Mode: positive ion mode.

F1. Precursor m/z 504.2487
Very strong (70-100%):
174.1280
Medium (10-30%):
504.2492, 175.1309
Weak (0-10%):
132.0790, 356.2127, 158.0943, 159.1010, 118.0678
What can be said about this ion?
Not annotated. RT = 11.7 min

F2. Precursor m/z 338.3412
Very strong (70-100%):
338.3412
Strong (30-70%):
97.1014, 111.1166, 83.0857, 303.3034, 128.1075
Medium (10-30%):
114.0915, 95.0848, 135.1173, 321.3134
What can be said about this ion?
Likely formula C22H43NO ([M+H]+, ion C22H44NO+). Class: Fatty Acyls. RT = 12.5 min.
Peak assignments: m/z 83.0857 C6H11+; m/z 95.0848 C7H11+; m/z 97.1014 C7H13+; m/z 111.1166 C8H15+; m/z 114.0915 C6H12NO+; m/z 128.1075 C7H14NO+; m/z 135.1173 C10H15+; m/z 303.3034 C22H39+; m/z 338.3412 C22H44NO+ precursor

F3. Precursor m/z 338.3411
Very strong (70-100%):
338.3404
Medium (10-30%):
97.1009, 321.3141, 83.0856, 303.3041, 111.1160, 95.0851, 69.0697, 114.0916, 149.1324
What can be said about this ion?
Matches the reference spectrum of FA 22:1 amide: C22H43NO, ion [M+H]+. (fatty acid amide). RT = 12.4 min.
Peak assignments: m/z 69.0697 C5H9+; m/z 83.0856 C6H11+; m/z 95.0851 C7H11+; m/z 97.1009 C7H13+; m/z 111.1160 C8H15+; m/z 114.0916 C6H12NO+; m/z 149.1324 C11H17+; m/z 303.3041 C22H39+; m/z 321.3141 C22H41O+; m/z 338.3404 C22H44NO+ precursor

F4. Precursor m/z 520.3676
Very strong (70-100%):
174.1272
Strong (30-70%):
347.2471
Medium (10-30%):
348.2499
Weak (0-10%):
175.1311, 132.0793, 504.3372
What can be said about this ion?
Ion formula C36H46N3+; adduct and structure open. RT = 11.6 min.
Peak assignments: m/z 174.1272 C12H16N+; m/z 347.2471 C24H31N2+

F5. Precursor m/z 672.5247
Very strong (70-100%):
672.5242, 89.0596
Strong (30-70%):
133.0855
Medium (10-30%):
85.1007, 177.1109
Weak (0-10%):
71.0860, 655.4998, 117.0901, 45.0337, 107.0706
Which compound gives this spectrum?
Likely formula C34H70O11 ([M+NH4]+, ion C34H74NO11+). Class: Organooxygen compounds. RT = 11.1 min.
Peak assignments: m/z 45.0337 C2H5O+; m/z 71.0860 C5H11+; m/z 85.1007 C6H13+; m/z 89.0596 C4H9O2+; m/z 107.0706 C4H11O3+; m/z 117.0901 C6H13O2+; m/z 133.0855 C6H13O3+; m/z 655.4998 C34H71O11+; m/z 672.5242 C34H74NO11+ precursor
Possible structures for C34H70O11 [M+NH4]+ (probability): CCCCCCCCCCCCCCOCCOCCOCCOCCOCCOCCOCCOCCOCCOCCO: 50%; none of these: 50%

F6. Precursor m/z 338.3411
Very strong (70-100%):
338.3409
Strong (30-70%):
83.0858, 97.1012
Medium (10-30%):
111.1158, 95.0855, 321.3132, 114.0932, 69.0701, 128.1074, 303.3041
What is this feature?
Ion formula C22H44NO+; adduct and structure open. RT = 12.5 min.
Peak assignments: m/z 69.0701 C5H9+; m/z 83.0858 C6H11+; m/z 95.0855 C7H11+; m/z 97.1012 C7H13+; m/z 128.1074 C7H14NO+; m/z 303.3041 C22H39+; m/z 338.3409 C22H44NO+ precursor

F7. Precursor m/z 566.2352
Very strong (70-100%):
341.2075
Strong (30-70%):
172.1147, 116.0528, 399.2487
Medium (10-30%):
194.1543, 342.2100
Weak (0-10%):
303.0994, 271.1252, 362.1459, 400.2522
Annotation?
Unknown. RT = 11.4 min

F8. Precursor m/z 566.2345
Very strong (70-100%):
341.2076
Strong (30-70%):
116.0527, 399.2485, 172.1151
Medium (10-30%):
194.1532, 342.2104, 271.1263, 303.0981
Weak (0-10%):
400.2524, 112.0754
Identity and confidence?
No confident match or formula. RT = 11.3 min

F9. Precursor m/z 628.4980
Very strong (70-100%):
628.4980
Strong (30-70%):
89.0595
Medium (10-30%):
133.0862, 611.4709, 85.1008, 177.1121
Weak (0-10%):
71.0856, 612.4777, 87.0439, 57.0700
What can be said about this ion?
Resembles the [M+NH4]+ spectrum of Polidocanol (CCCCCCCCCCCCOCCOCCOCCOCCOCCOCCOCCOCCOCCO, m/z 600.4681); the precursor differs by +C2H4. Formula C32H66O10, [M+NH4]+. Probably C2H4 more (chain two carbons longer, or two methyls); the site is not known. The link is tentative. RT = 11.2 min.
Peak assignments: m/z 57.0700 C4H9+; m/z 71.0856 C5H11+; m/z 85.1008 C6H13+; m/z 87.0439 C4H7O2+; m/z 89.0595 C4H9O2+; m/z 133.0862 C6H13O3+; m/z 177.1121 C8H17O4+; m/z 611.4709 C32H67O10+; m/z 628.4980 C32H70NO10+ precursor

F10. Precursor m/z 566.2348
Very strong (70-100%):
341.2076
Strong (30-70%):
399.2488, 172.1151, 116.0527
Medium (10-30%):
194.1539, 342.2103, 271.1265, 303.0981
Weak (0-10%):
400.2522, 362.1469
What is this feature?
Unknown. RT = 11.4 min

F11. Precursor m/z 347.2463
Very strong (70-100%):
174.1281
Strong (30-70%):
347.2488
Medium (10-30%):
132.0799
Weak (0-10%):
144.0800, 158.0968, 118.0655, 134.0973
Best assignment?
Ion formula C24H31N2+; adduct and structure open. May be an in-source fragment. RT = 11.6 min.
Peak assignments: m/z 118.0655 C8H8N+; m/z 132.0799 C9H10N+; m/z 134.0973 C9H12N+; m/z 144.0800 C10H10N+; m/z 158.0968 C11H12N+; m/z 174.1281 C12H16N+; m/z 347.2488 C24H31N2+ precursor

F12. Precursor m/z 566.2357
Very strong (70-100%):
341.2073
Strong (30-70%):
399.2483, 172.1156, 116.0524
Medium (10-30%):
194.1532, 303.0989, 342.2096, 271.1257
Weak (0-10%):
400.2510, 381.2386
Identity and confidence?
Unknown. RT = 11.4 min

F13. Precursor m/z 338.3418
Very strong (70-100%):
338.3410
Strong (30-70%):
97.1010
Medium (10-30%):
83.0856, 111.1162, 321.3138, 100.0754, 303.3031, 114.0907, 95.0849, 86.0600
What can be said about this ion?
Likely formula C22H43NO ([M+H]+, ion C22H44NO+). Class: Fatty Acyls. RT = 12.5 min.
Peak assignments: m/z 83.0856 C6H11+; m/z 86.0600 C4H8NO+; m/z 95.0849 C7H11+; m/z 97.1010 C7H13+; m/z 100.0754 C5H10NO+; m/z 111.1162 C8H15+; m/z 114.0907 C6H12NO+; m/z 321.3138 C22H41O+; m/z 338.3410 C22H44NO+ precursor

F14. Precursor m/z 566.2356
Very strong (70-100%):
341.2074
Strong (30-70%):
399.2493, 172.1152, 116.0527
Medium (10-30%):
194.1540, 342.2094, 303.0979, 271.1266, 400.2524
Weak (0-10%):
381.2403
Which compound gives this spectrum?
No annotation. RT = 11.4 min

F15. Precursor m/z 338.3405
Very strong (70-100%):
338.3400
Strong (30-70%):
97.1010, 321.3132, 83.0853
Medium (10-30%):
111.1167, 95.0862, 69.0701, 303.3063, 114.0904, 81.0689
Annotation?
Likely formula C22H43NO ([M+H]+, ion C22H44NO+). Class: Fatty Acyls. RT = 12.4 min.
Peak assignments: m/z 69.0701 C5H9+; m/z 83.0853 C6H11+; m/z 95.0862 C7H11+; m/z 97.1010 C7H13+; m/z 111.1167 C8H15+; m/z 303.3063 C22H39+; m/z 338.3400 C22H44NO+ precursor

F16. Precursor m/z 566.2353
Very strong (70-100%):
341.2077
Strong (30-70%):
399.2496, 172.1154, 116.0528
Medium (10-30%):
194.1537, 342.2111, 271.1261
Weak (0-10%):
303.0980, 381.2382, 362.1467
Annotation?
No confident match or formula. RT = 11.3 min

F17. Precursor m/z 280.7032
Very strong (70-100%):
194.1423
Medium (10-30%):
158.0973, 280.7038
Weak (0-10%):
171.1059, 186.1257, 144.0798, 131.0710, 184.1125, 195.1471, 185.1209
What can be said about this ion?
Unassigned. RT = 11.0 min

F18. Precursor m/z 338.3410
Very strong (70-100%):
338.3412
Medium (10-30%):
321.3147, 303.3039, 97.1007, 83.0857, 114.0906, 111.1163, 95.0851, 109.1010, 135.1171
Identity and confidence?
C22H43NO, seen as [M+H]+: FA 22:1 amide. (fatty acid amide). RT = 12.5 min.
Peak assignments: m/z 83.0857 C6H11+; m/z 95.0851 C7H11+; m/z 97.1007 C7H13+; m/z 109.1010 C8H13+; m/z 111.1163 C8H15+; m/z 114.0906 C6H12NO+; m/z 135.1171 C10H15+; m/z 303.3039 C22H39+; m/z 321.3147 C22H41O+; m/z 338.3412 C22H44NO+ precursor

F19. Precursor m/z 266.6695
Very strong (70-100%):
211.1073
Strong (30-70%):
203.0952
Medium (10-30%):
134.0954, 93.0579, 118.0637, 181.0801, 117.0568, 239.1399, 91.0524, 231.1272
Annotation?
No confident match or formula. RT = 11.0 min

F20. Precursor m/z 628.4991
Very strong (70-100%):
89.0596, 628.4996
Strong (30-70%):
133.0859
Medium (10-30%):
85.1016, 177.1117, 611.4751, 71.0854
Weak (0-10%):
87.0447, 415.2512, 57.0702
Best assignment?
Level 3: related to the [M+NH4]+ ion of Polidocanol, CCCCCCCCCCCCOCCOCCOCCOCCOCCOCCOCCOCCOCCO, with +C2H4 (+28.0313 Da). Ion C32H70NO10+, neutral C32H66O10. Suggests C2H4 more (chain two carbons longer, or two methyls). The formula is firmer than the structure. RT = 11.2 min.
Peak assignments: m/z 57.0702 C4H9+; m/z 71.0854 C5H11+; m/z 85.1016 C6H13+; m/z 87.0447 C4H7O2+; m/z 89.0596 C4H9O2+; m/z 133.0859 C6H13O3+; m/z 177.1117 C8H17O4+; m/z 611.4751 C32H67O10+; m/z 628.4996 C32H70NO10+ precursor

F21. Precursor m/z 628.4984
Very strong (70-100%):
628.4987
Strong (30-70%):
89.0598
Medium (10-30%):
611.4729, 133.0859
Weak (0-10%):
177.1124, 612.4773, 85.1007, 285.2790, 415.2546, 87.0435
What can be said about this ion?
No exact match. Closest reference: Polidocanol, CCCCCCCCCCCCOCCOCCOCCOCCOCCOCCOCCOCCOCCO ([M+NH4]+ 600.4681), shifted by +28.0313 (+C2H4). Formula C32H66O10, [M+NH4]+. The scaffold is a hypothesis. RT = 11.2 min.
Peak assignments: m/z 85.1007 C6H13+; m/z 87.0435 C4H7O2+; m/z 89.0598 C4H9O2+; m/z 133.0859 C6H13O3+; m/z 177.1124 C8H17O4+; m/z 285.2790 C18H37O2+; m/z 415.2546 C18H39O10+; m/z 611.4729 C32H67O10+; m/z 628.4987 C32H70NO10+ precursor

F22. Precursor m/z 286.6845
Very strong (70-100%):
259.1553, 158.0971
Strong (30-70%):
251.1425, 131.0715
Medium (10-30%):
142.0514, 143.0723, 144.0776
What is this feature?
No annotation. RT = 11.6 min

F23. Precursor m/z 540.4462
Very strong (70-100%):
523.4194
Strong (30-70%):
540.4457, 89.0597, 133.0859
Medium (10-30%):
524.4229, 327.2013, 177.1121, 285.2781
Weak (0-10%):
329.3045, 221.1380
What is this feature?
Likely formula C28H58O8 ([M+NH4]+, ion C28H62NO8+). Class: Organooxygen compounds. RT = 11.2 min.
Peak assignments: m/z 285.2781 C18H37O2+; m/z 327.2013 C14H31O8+; m/z 523.4194 C28H59O8+; m/z 540.4457 C28H62NO8+ precursor
Possible structures for C28H58O8 [M+NH4]+ (probability): CCCCCCCCCCCCCCOCCOCCOCCOCCOCCOCCOCCO: 52%; none of these: 48%

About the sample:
Acquired on: ESI-qQTOF Impact II
This injection: extract: ethyl acetate crude extract; medium: ISP2; run type: medium control; method: positive mode UPLC-MS/MS
Title: Streptomyces sp. BRA-346 CultureMediaVariation
